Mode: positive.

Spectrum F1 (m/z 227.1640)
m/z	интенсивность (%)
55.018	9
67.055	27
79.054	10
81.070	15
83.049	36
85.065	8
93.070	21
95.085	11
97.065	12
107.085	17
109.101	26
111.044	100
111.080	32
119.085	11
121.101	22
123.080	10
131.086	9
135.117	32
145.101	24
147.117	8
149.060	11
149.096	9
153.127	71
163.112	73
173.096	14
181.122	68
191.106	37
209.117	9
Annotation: The ion is C13H23O3+. RT 3.5 min.
Fragment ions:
m/z 55.018 C3H3O+
m/z 67.055 C5H7+
m/z 79.054 C6H7+
m/z 81.070 C6H9+
m/z 83.049 C5H7O+
m/z 85.065 C5H9O+
m/z 93.070 C7H9+
m/z 95.085 C7H11+
m/z 97.065 C6H9O+
m/z 107.085 C8H11+
m/z 109.101 C8H13+
m/z 111.044 C6H7O2+
m/z 111.080 C7H11O+
m/z 119.085 C9H11+
m/z 121.101 C9H13+
m/z 123.080 C8H11O+
m/z 131.086 C10H11+ (C3H12O3 lost)
m/z 135.117 C10H15+ (C3H8O3 lost)
m/z 145.101 C11H13+ (C2H10O3 lost)
m/z 147.117 C11H15+ (C2H8O3 lost)
m/z 149.096 C10H13O+ (C3H10O2 lost)
m/z 153.127 C10H17O+ (C3H6O2 lost)
m/z 163.112 C11H15O+ (C2H8O2 lost)
m/z 181.122 C11H17O2+ (C2H6O lost)

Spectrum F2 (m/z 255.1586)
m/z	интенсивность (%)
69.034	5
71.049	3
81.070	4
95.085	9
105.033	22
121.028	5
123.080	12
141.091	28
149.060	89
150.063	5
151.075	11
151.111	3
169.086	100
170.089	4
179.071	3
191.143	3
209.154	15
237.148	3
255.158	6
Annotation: C14H23O4+; most likely C14H22O4 as [M+H]+. No structure assigned. RT 3.6 min.
Fragment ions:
m/z 69.034 C4H5O+
m/z 95.085 C7H11+
m/z 105.033 C7H5O+
m/z 121.028 C7H5O2+
m/z 123.080 C8H11O+
m/z 141.091 C8H13O2+
m/z 151.075 C9H11O2+
m/z 169.086 C9H13O3+ (C5H10O lost)
m/z 209.154 C13H21O2+ (CH2O2 lost)
m/z 255.158 precursor

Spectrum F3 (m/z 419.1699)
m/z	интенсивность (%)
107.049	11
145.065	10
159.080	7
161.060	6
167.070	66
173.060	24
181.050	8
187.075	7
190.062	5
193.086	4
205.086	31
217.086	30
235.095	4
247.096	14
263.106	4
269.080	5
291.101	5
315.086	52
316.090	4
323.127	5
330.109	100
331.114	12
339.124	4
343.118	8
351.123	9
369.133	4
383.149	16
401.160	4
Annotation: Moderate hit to syringaresinol, COc1cc(C2OCC3C(c4cc(OC)c(O)c(OC)c4)OCC23)cc(OC)c1O; C22H26O8 as [M+H]+. The formula is firmer than the structure. (Furanoid lignans). RT 3.8 min.
Fragment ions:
m/z 107.049 C7H7O+
m/z 145.065 C10H9O+
m/z 167.070 C9H11O3+
m/z 173.060 C11H9O2+
m/z 181.050 C9H9O4+
m/z 187.075 C12H11O2+
m/z 205.086 C12H13O3+
m/z 217.086 C13H13O3+
m/z 247.096 C14H15O4+
m/z 291.101 C19H15O3+
m/z 315.086 C17H15O6+
m/z 330.109 C18H18O6+•
m/z 343.118 C19H19O6+ (C3H8O2 lost)
m/z 351.123 C21H19O5+ (CH8O3 lost)

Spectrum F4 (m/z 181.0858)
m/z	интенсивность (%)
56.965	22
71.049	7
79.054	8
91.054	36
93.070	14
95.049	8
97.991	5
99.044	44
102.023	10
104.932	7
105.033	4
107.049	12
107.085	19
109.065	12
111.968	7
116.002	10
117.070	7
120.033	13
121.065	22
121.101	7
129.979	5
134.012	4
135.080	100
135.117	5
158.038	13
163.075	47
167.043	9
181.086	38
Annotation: C10H13O3+; most likely C10H12O3 as [M+H]+. No structure assigned. RT 3.9 min.
Fragment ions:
m/z 71.049 C4H7O+
m/z 79.054 C6H7+
m/z 91.054 C7H7+ (C3H6O3 lost)
m/z 93.070 C7H9+ (C3H4O3 lost)
m/z 95.049 C6H7O+ (C4H6O2 lost)
m/z 99.044 C5H7O2+ (C5H6O lost)
m/z 107.049 C7H7O+ (C3H6O2 lost)
m/z 107.085 C8H11+ (C2H2O3 lost)
m/z 109.065 C7H9O+ (C3H4O2 lost)
m/z 117.070 C9H9+ (CH2O2 + H2O lost)
m/z 121.065 C8H9O+ (C2H4O2 lost)
m/z 135.080 C9H11O+ (CH2O2 lost)
m/z 163.075 C10H11O2+ (H2O lost)
m/z 181.086 precursor
Candidates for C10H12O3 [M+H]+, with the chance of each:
5-methyl-5-(5-methylfuran-2-yl)oxolan-2-one, Cc1ccc(C2(C)CCC(=O)O2)o1 (19%)
5-(5-methylfuran-2-yl)pent-3-enoic acid, Cc1ccc(CC=CCC(=O)O)o1 (5%)
not listed (76%)

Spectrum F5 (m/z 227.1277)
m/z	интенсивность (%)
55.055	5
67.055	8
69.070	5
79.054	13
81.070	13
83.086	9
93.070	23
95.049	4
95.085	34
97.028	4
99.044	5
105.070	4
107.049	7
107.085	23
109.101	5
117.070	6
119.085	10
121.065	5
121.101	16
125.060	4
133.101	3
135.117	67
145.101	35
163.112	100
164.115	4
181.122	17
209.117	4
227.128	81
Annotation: The ion is C12H19O4+. RT 3.9 min.
Fragment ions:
m/z 55.055 C4H7+
m/z 67.055 C5H7+
m/z 69.070 C5H9+
m/z 79.054 C6H7+
m/z 81.070 C6H9+
m/z 83.086 C6H11+
m/z 93.070 C7H9+
m/z 95.049 C6H7O+
m/z 95.085 C7H11+
m/z 99.044 C5H7O2+
m/z 105.070 C8H9+
m/z 107.049 C7H7O+
m/z 107.085 C8H11+
m/z 109.101 C8H13+
m/z 117.070 C9H9+
m/z 119.085 C9H11+
m/z 121.065 C8H9O+
m/z 121.101 C9H13+
m/z 135.117 C10H15+ (C2H4O4 lost)
m/z 145.101 C11H13+ (CH6O4 lost)
m/z 163.112 C11H15O+ (CH2O2 + H2O lost)
m/z 181.122 C11H17O2+ (CH2O2 lost)
m/z 227.128 precursor

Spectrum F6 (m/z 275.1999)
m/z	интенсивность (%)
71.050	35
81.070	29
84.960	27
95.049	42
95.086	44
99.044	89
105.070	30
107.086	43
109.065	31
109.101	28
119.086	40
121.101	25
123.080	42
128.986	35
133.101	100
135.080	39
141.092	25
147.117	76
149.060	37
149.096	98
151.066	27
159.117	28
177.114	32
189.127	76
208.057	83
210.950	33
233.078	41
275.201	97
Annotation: The ion is C18H27O2+. RT 3.6 min.
Fragment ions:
m/z 71.050 C4H7O+
m/z 81.070 C6H9+
m/z 95.049 C6H7O+
m/z 95.086 C7H11+
m/z 99.044 C5H7O2+
m/z 105.070 C8H9+
m/z 107.086 C8H11+
m/z 109.065 C7H9O+
m/z 109.101 C8H13+
m/z 119.086 C9H11+
m/z 121.101 C9H13+
m/z 123.080 C8H11O+
m/z 133.101 C10H13+
m/z 135.080 C9H11O+
m/z 141.092 C8H13O2+
m/z 147.117 C11H15+
m/z 149.060 C9H9O2+
m/z 149.096 C10H13O+
m/z 159.117 C12H15+
m/z 189.127 C13H17O+ (C5H10O lost)
m/z 275.201 precursor

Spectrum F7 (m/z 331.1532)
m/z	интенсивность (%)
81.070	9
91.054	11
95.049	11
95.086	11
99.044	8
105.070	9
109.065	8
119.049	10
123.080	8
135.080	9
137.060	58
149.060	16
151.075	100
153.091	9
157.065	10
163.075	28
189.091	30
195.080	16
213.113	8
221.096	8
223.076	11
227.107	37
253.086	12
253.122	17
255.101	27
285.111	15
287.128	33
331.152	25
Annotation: C19H23O5+; most likely C19H22O5 as [M+H]+. No structure assigned. RT 3.6 min.
Fragment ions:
m/z 81.070 C6H9+
m/z 91.054 C7H7+
m/z 95.049 C6H7O+
m/z 95.086 C7H11+
m/z 99.044 C5H7O2+
m/z 105.070 C8H9+
m/z 109.065 C7H9O+
m/z 119.049 C8H7O+
m/z 123.080 C8H11O+
m/z 135.080 C9H11O+
m/z 137.060 C8H9O2+
m/z 149.060 C9H9O2+
m/z 151.075 C9H11O2+
m/z 153.091 C9H13O2+
m/z 157.065 C11H9O+
m/z 163.075 C10H11O2+
m/z 189.091 C12H13O2+
m/z 195.080 C14H11O+
m/z 213.113 C11H17O4+
m/z 221.096 C16H13O+
m/z 227.107 C15H15O2+
m/z 253.086 C16H13O3+ (C3H10O2 lost)
m/z 253.122 C17H17O2+ (C2H6O3 lost)
m/z 255.101 C16H15O3+ (C3H8O2 lost)
m/z 285.111 C17H17O4+ (C2H6O lost)
m/z 287.128 C17H19O4+ (C2H4O lost)
m/z 331.152 precursor

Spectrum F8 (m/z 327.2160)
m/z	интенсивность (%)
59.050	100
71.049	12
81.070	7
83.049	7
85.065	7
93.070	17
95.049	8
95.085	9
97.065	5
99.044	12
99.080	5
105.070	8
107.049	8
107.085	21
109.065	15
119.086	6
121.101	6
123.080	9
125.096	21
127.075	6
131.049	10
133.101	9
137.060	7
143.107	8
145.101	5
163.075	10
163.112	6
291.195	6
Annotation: C18H31O5+; most likely C18H30O5 as [M+H]+. No structure assigned. RT 3.5 min.
Fragment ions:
m/z 59.050 C3H7O+
m/z 71.049 C4H7O+
m/z 81.070 C6H9+
m/z 83.049 C5H7O+
m/z 85.065 C5H9O+
m/z 93.070 C7H9+
m/z 95.049 C6H7O+
m/z 95.085 C7H11+
m/z 97.065 C6H9O+
m/z 99.044 C5H7O2+
m/z 99.080 C6H11O+
m/z 105.070 C8H9+
m/z 107.049 C7H7O+
m/z 107.085 C8H11+
m/z 109.065 C7H9O+
m/z 119.086 C9H11+
m/z 121.101 C9H13+
m/z 123.080 C8H11O+
m/z 125.096 C8H13O+
m/z 127.075 C7H11O2+
m/z 131.049 C9H7O+
m/z 133.101 C10H13+
m/z 137.060 C8H9O2+
m/z 143.107 C8H15O2+
m/z 145.101 C11H13+
m/z 163.075 C10H11O2+
m/z 163.112 C11H15O+
m/z 291.195 C18H27O3+ (2 H2O lost)

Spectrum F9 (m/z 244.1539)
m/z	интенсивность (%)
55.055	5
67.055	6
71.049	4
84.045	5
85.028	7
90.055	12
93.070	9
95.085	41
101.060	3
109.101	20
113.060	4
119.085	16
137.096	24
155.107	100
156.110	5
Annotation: The ion is C12H22NO4+. RT 3.6 min.
Fragment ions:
m/z 55.055 C4H7+
m/z 67.055 C5H7+
m/z 84.045 C4H6NO+
m/z 85.028 C4H5O2+
m/z 90.055 C3H8NO2+
m/z 93.070 C7H9+
m/z 95.085 C7H11+
m/z 109.101 C8H13+
m/z 113.060 C6H9O2+
m/z 119.085 C9H11+
m/z 137.096 C9H13O+
m/z 155.107 C9H15O2+ (C3H7NO2 lost)

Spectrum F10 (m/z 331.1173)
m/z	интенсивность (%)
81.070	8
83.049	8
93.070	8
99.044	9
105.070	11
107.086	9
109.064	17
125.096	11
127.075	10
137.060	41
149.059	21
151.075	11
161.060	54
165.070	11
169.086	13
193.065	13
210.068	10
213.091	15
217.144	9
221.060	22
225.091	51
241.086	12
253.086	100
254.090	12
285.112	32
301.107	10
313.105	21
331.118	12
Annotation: C18H19O6+; most likely C18H18O6 as [M+H]+. No structure assigned. RT 3.7 min.
Fragment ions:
m/z 81.070 C6H9+
m/z 83.049 C5H7O+
m/z 93.070 C7H9+
m/z 99.044 C5H7O2+
m/z 105.070 C8H9+
m/z 107.086 C8H11+
m/z 109.064 C7H9O+
m/z 125.096 C8H13O+
m/z 127.075 C7H11O2+
m/z 137.060 C8H9O2+
m/z 149.059 C9H9O2+
m/z 151.075 C9H11O2+
m/z 161.060 C10H9O2+
m/z 165.070 C13H9+
m/z 169.086 C9H13O3+
m/z 193.065 C14H9O+
m/z 210.068 C14H10O2+•
m/z 213.091 C14H13O2+
m/z 221.060 C15H9O2+
m/z 225.091 C15H13O2+
m/z 241.086 C15H13O3+ (C3H6O3 lost)
m/z 253.086 C16H13O3+ (C2H6O3 lost)
m/z 285.112 C17H17O4+ (CH2O2 lost)
m/z 301.107 C17H17O5+ (CH2O lost)
m/z 331.118 precursor
Candidates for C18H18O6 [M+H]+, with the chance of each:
Ficusal, COc1cc(C2Oc3c(OC)cc(C=O)cc3C2CO)ccc1O (37%)
COc1cc(O)cc(C2Oc3c(OC)cc(C=O)cc3C2CO)c1 (4%)
3,4-bis(4-hydroxy-3-methoxyphenyl)oxolan-2-one, COc1cc(C2COC(=O)C2c2ccc(O)c(OC)c2)ccc1O (3%)
not listed (56%)

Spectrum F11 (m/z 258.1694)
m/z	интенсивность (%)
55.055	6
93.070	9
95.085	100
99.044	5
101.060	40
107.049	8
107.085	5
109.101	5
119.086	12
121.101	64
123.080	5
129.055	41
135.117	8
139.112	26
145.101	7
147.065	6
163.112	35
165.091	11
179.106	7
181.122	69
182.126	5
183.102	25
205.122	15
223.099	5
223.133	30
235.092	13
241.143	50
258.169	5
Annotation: The ion is C13H24NO4+. RT 3.3 min.
Fragment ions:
m/z 55.055 C4H7+
m/z 93.070 C7H9+
m/z 95.085 C7H11+
m/z 99.044 C5H7O2+
m/z 101.060 C5H9O2+
m/z 107.049 C7H7O+
m/z 107.085 C8H11+
m/z 109.101 C8H13+
m/z 119.086 C9H11+
m/z 121.101 C9H13+
m/z 123.080 C8H11O+
m/z 129.055 C6H9O3+
m/z 135.117 C10H15+
m/z 139.112 C9H15O+
m/z 145.101 C11H13+
m/z 147.065 C6H11O4+
m/z 163.112 C11H15O+ (C2H9NO3 lost)
m/z 165.091 C10H13O2+ (C3H11NO2 lost)
m/z 179.106 C11H15O2+ (C2H9NO2 lost)
m/z 181.122 C11H17O2+ (C2H7NO2 lost)
m/z 183.102 C10H15O3+ (C3H9NO lost)
m/z 205.122 C13H17O2+ (2 H2O + NH3 lost)
m/z 223.133 C13H19O3+ (H2O + NH3 lost)
m/z 241.143 C13H21O4+ (NH3 lost)
m/z 258.169 precursor

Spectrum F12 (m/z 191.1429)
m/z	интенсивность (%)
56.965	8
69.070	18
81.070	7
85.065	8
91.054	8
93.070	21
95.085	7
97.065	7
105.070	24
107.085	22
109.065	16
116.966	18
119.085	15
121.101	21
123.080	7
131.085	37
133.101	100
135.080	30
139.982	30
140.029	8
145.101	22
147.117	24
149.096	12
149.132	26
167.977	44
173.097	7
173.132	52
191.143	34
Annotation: The ion is C13H19O+. RT 3.6 min.
Fragment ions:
m/z 69.070 C5H9+
m/z 81.070 C6H9+
m/z 85.065 C5H9O+
m/z 91.054 C7H7+
m/z 93.070 C7H9+ (C6H10O lost)
m/z 95.085 C7H11+ (C6H8O lost)
m/z 97.065 C6H9O+ (C7H10 lost)
m/z 105.070 C8H9+ (C5H10O lost)
m/z 107.085 C8H11+ (C5H8O lost)
m/z 109.065 C7H9O+ (C6H10 lost)
m/z 119.085 C9H11+ (C4H8O lost)
m/z 121.101 C9H13+ (C4H6O lost)
m/z 123.080 C8H11O+ (C5H8 lost)
m/z 131.085 C10H11+ (C3H8O lost)
m/z 133.101 C10H13+ (C3H6O lost)
m/z 135.080 C9H11O+ (C4H8 lost)
m/z 145.101 C11H13+ (C2H6O lost)
m/z 147.117 C11H15+ (C2H4O lost)
m/z 149.096 C10H13O+ (C3H6 lost)
m/z 149.132 C11H17+ (C2H2O lost)
m/z 173.132 C13H17+ (H2O lost)
m/z 191.143 precursor

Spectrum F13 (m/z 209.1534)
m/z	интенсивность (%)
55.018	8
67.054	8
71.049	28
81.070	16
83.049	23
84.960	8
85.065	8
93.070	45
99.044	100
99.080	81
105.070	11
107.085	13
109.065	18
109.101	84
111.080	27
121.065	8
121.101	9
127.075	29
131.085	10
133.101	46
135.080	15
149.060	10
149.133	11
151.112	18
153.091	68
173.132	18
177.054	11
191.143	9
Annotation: The ion is C13H21O2+. RT 3.6 min.
Fragment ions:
m/z 55.018 C3H3O+
m/z 67.054 C5H7+
m/z 71.049 C4H7O+
m/z 81.070 C6H9+
m/z 83.049 C5H7O+
m/z 85.065 C5H9O+
m/z 93.070 C7H9+
m/z 99.044 C5H7O2+
m/z 99.080 C6H11O+
m/z 105.070 C8H9+
m/z 107.085 C8H11+
m/z 109.065 C7H9O+
m/z 109.101 C8H13+
m/z 111.080 C7H11O+ (C6H10O lost)
m/z 121.065 C8H9O+ (C5H12O lost)
m/z 121.101 C9H13+ (C4H8O2 lost)
m/z 127.075 C7H11O2+ (C6H10 lost)
m/z 131.085 C10H11+ (C3H10O2 lost)
m/z 133.101 C10H13+ (C3H8O2 lost)
m/z 135.080 C9H11O+ (C4H10O lost)
m/z 149.133 C11H17+ (C2H4O2 lost)
m/z 151.112 C10H15O+ (C3H6O lost)
m/z 153.091 C9H13O2+ (C4H8 lost)
m/z 173.132 C13H17+ (2 H2O lost)
m/z 191.143 C13H19O+ (H2O lost)

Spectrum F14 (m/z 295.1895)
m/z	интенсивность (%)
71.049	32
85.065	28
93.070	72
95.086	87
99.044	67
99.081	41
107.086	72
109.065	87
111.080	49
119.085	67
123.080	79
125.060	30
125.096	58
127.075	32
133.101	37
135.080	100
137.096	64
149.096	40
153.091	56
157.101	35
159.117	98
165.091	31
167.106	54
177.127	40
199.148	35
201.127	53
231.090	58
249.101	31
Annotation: The ion is C17H27O4+. RT 3.3 min.
Fragment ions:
m/z 71.049 C4H7O+
m/z 85.065 C5H9O+
m/z 93.070 C7H9+
m/z 95.086 C7H11+
m/z 99.044 C5H7O2+
m/z 99.081 C6H11O+
m/z 107.086 C8H11+
m/z 109.065 C7H9O+
m/z 111.080 C7H11O+
m/z 119.085 C9H11+
m/z 123.080 C8H11O+
m/z 125.060 C7H9O2+
m/z 125.096 C8H13O+
m/z 127.075 C7H11O2+
m/z 133.101 C10H13+
m/z 135.080 C9H11O+
m/z 137.096 C9H13O+
m/z 149.096 C10H13O+
m/z 153.091 C9H13O2+
m/z 157.101 C12H13+
m/z 159.117 C12H15+
m/z 165.091 C10H13O2+
m/z 167.106 C10H15O2+
m/z 177.127 C12H17O+
m/z 199.148 C15H19+ (C2H8O4 lost)
m/z 201.127 C14H17O+ (C3H10O3 lost)

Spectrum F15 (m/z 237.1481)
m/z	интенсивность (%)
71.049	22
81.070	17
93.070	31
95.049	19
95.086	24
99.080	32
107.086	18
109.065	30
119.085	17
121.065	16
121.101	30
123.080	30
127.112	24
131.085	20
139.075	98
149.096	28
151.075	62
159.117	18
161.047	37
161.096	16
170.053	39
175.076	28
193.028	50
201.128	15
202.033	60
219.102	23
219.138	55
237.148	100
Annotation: The ion is C14H21O3+. RT 3.6 min.
Fragment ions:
m/z 71.049 C4H7O+
m/z 81.070 C6H9+
m/z 93.070 C7H9+
m/z 95.049 C6H7O+
m/z 95.086 C7H11+
m/z 99.080 C6H11O+
m/z 107.086 C8H11+
m/z 109.065 C7H9O+
m/z 119.085 C9H11+
m/z 121.065 C8H9O+
m/z 121.101 C9H13+
m/z 123.080 C8H11O+
m/z 127.112 C8H15O+
m/z 131.085 C10H11+
m/z 139.075 C8H11O2+ (C6H10O lost)
m/z 149.096 C10H13O+ (C4H8O2 lost)
m/z 151.075 C9H11O2+ (C5H10O lost)
m/z 159.117 C12H15+ (C2H6O3 lost)
m/z 161.096 C11H13O+ (C3H8O2 lost)
m/z 175.076 C11H11O2+ (C3H10O lost)
m/z 201.128 C14H17O+ (2 H2O lost)
m/z 219.138 C14H19O2+ (H2O lost)
m/z 237.148 precursor

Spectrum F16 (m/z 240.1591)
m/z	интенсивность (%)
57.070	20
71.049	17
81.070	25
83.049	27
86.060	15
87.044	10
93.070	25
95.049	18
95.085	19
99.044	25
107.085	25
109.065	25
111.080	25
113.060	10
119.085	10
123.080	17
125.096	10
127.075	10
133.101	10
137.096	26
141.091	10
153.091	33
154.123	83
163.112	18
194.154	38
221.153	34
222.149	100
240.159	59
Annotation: C13H22NO3+; most likely C13H21NO3 as [M+H]+. No structure assigned. RT 3.6 min.
Fragment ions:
m/z 57.070 C4H9+
m/z 71.049 C4H7O+
m/z 81.070 C6H9+
m/z 83.049 C5H7O+
m/z 86.060 C4H8NO+
m/z 87.044 C4H7O2+
m/z 93.070 C7H9+
m/z 95.049 C6H7O+
m/z 95.085 C7H11+
m/z 99.044 C5H7O2+
m/z 107.085 C8H11+
m/z 109.065 C7H9O+
m/z 111.080 C7H11O+
m/z 113.060 C6H9O2+
m/z 119.085 C9H11+
m/z 123.080 C8H11O+
m/z 125.096 C8H13O+
m/z 127.075 C7H11O2+
m/z 133.101 C10H13+
m/z 137.096 C9H13O+
m/z 141.091 C8H13O2+ (C5H9NO lost)
m/z 153.091 C9H13O2+ (C4H9NO lost)
m/z 154.123 C9H16NO+ (C4H6O2 lost)
m/z 163.112 C11H15O+ (C2H7NO2 lost)
m/z 194.154 C12H20NO+ (CH2O2 lost)
m/z 222.149 C13H20NO2+ (H2O lost)
m/z 240.159 precursor

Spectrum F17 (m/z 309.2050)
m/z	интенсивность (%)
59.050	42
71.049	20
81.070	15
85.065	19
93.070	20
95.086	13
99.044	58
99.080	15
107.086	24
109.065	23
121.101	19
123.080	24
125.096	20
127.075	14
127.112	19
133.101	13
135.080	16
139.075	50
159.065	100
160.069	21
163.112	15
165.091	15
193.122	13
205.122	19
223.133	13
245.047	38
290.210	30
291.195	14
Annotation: The ion is C18H29O4+. RT 3.5 min.
Fragment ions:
m/z 59.050 C3H7O+
m/z 71.049 C4H7O+
m/z 81.070 C6H9+
m/z 85.065 C5H9O+
m/z 93.070 C7H9+
m/z 95.086 C7H11+
m/z 99.044 C5H7O2+
m/z 99.080 C6H11O+
m/z 107.086 C8H11+
m/z 109.065 C7H9O+
m/z 121.101 C9H13+
m/z 123.080 C8H11O+
m/z 125.096 C8H13O+
m/z 127.075 C7H11O2+
m/z 127.112 C8H15O+
m/z 133.101 C10H13+
m/z 135.080 C9H11O+
m/z 139.075 C8H11O2+
m/z 159.065 C7H11O4+
m/z 163.112 C11H15O+
m/z 165.091 C10H13O2+
m/z 193.122 C12H17O2+
m/z 205.122 C13H17O2+
m/z 223.133 C13H19O3+ (C5H10O lost)
m/z 291.195 C18H27O3+ (H2O lost)

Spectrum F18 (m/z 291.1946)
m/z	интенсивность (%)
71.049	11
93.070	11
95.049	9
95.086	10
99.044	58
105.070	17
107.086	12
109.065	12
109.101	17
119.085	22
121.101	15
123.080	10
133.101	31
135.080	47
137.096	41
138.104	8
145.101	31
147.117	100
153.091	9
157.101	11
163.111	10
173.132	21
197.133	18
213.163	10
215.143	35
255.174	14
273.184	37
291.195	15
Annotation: The ion is C18H27O3+. RT 3.7 min.
Fragment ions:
m/z 71.049 C4H7O+
m/z 93.070 C7H9+
m/z 95.049 C6H7O+
m/z 95.086 C7H11+
m/z 99.044 C5H7O2+
m/z 105.070 C8H9+
m/z 107.086 C8H11+
m/z 109.065 C7H9O+
m/z 109.101 C8H13+
m/z 119.085 C9H11+
m/z 121.101 C9H13+
m/z 123.080 C8H11O+
m/z 133.101 C10H13+
m/z 135.080 C9H11O+
m/z 137.096 C9H13O+
m/z 145.101 C11H13+
m/z 147.117 C11H15+
m/z 153.091 C9H13O2+
m/z 157.101 C12H13+
m/z 163.111 C11H15O+
m/z 173.132 C13H17+
m/z 197.133 C15H17+ (C3H10O3 lost)
m/z 213.163 C16H21+ (C2H6O3 lost)
m/z 215.143 C15H19O+ (C3H8O2 lost)
m/z 255.174 C18H23O+ (2 H2O lost)
m/z 273.184 C18H25O2+ (H2O lost)
m/z 291.195 precursor

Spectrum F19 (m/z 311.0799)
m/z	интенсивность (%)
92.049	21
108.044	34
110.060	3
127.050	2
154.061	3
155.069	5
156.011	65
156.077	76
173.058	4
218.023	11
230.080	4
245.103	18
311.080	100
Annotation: [M+H]+, C12H14N4O4S, COc1cc(NS(=O)(=O)c2ccc(N)cc2)nc(OC)n1, Sulfadimethoxine [level 2] Could also be Sulfadoxine (COc1ncnc(NS(=O)(=O)c2ccc(N)cc2)c1OC). Belongs to Benzene and substituted derivatives. RT 3.6 min.
Fragment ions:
m/z 92.049 C6H6N+
m/z 108.044 C6H6NO+
m/z 110.060 C6H8NO+
m/z 127.050 C5H7N2O2+
m/z 154.061 C6H8N3O2+
m/z 156.011 C6H6NO2S+
m/z 156.077 C6H10N3O2+
m/z 218.023 C6H8N3O4S+ (C6H7N lost)
m/z 245.103 C12H13N4O2+ (H2O2S lost)
m/z 311.080 precursor

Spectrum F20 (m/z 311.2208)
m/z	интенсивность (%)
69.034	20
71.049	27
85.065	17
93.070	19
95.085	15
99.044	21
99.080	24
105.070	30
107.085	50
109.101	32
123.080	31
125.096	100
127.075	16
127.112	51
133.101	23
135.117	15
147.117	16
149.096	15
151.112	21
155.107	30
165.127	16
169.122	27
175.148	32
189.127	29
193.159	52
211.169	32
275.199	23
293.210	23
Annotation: The ion is C18H31O4+. RT 4.0 min.
Fragment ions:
m/z 69.034 C4H5O+
m/z 71.049 C4H7O+
m/z 85.065 C5H9O+
m/z 93.070 C7H9+
m/z 95.085 C7H11+
m/z 99.044 C5H7O2+
m/z 99.080 C6H11O+
m/z 105.070 C8H9+
m/z 107.085 C8H11+
m/z 109.101 C8H13+
m/z 123.080 C8H11O+
m/z 125.096 C8H13O+
m/z 127.075 C7H11O2+
m/z 127.112 C8H15O+
m/z 133.101 C10H13+
m/z 135.117 C10H15+
m/z 147.117 C11H15+
m/z 149.096 C10H13O+
m/z 151.112 C10H15O+
m/z 155.107 C9H15O2+
m/z 165.127 C11H17O+
m/z 169.122 C10H17O2+
m/z 175.148 C13H19+
m/z 193.159 C13H21O+
m/z 211.169 C13H23O2+
m/z 275.199 C18H27O2+ (2 H2O lost)
m/z 293.210 C18H29O3+ (H2O lost)

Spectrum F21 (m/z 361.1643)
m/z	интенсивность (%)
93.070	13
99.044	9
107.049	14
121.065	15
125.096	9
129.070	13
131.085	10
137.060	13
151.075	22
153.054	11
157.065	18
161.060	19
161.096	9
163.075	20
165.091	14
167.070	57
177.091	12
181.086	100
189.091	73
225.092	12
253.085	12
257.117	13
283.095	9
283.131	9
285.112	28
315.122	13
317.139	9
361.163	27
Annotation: The ion is C20H25O6+. RT 3.5 min.
Fragment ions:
m/z 93.070 C7H9+
m/z 99.044 C5H7O2+
m/z 107.049 C7H7O+
m/z 121.065 C8H9O+
m/z 125.096 C8H13O+
m/z 129.070 C10H9+
m/z 131.085 C10H11+
m/z 137.060 C8H9O2+
m/z 151.075 C9H11O2+
m/z 153.054 C8H9O3+
m/z 157.065 C11H9O+
m/z 161.060 C10H9O2+
m/z 161.096 C11H13O+
m/z 163.075 C10H11O2+
m/z 165.091 C10H13O2+
m/z 167.070 C9H11O3+
m/z 177.091 C11H13O2+
m/z 181.086 C10H13O3+
m/z 189.091 C12H13O2+
m/z 225.092 C15H13O2+
m/z 257.117 C16H17O3+
m/z 283.095 C17H15O4+ (C3H10O2 lost)
m/z 283.131 C18H19O3+ (C2H6O3 lost)
m/z 285.112 C17H17O4+ (C3H8O2 lost)
m/z 315.122 C18H19O5+ (C2H6O lost)
m/z 317.139 C18H21O5+ (C2H4O lost)
m/z 361.163 precursor

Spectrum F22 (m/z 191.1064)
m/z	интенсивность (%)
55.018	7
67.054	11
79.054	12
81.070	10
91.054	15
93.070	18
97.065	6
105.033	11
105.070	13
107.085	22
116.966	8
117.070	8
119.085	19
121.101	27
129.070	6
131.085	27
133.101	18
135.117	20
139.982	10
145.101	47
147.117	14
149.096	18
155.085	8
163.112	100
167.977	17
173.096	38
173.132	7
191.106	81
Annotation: The ion is C12H15O2+. RT 3.5 min.
Fragment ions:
m/z 55.018 C3H3O+
m/z 67.054 C5H7+
m/z 79.054 C6H7+
m/z 81.070 C6H9+
m/z 91.054 C7H7+
m/z 93.070 C7H9+ (C5H6O2 lost)
m/z 97.065 C6H9O+ (C6H6O lost)
m/z 105.033 C7H5O+ (C5H10O lost)
m/z 105.070 C8H9+ (C4H6O2 lost)
m/z 107.085 C8H11+ (C4H4O2 lost)
m/z 117.070 C9H9+ (C3H6O2 lost)
m/z 119.085 C9H11+ (C3H4O2 lost)
m/z 121.101 C9H13+ (C3H2O2 lost)
m/z 129.070 C10H9+ (C2H6O2 lost)
m/z 131.085 C10H11+ (C2H4O2 lost)
m/z 133.101 C10H13+ (C2H2O2 lost)
m/z 135.117 C10H15+ (C2O2 lost)
m/z 145.101 C11H13+ (CH2O2 lost)
m/z 147.117 C11H15+ (CO2 lost)
m/z 149.096 C10H13O+ (C2H2O lost)
m/z 155.085 C12H11+ (2 H2O lost)
m/z 163.112 C11H15O+ (CO lost)
m/z 173.096 C12H13O+ (H2O lost)
m/z 191.106 precursor

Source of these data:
Instrument: Q Exactive
Study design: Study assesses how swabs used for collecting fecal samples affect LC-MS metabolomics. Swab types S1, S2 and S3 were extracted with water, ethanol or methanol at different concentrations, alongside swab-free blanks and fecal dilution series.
Method: C18 RP-UHPLC Q Exactive positive
Run type: blank
Dataset: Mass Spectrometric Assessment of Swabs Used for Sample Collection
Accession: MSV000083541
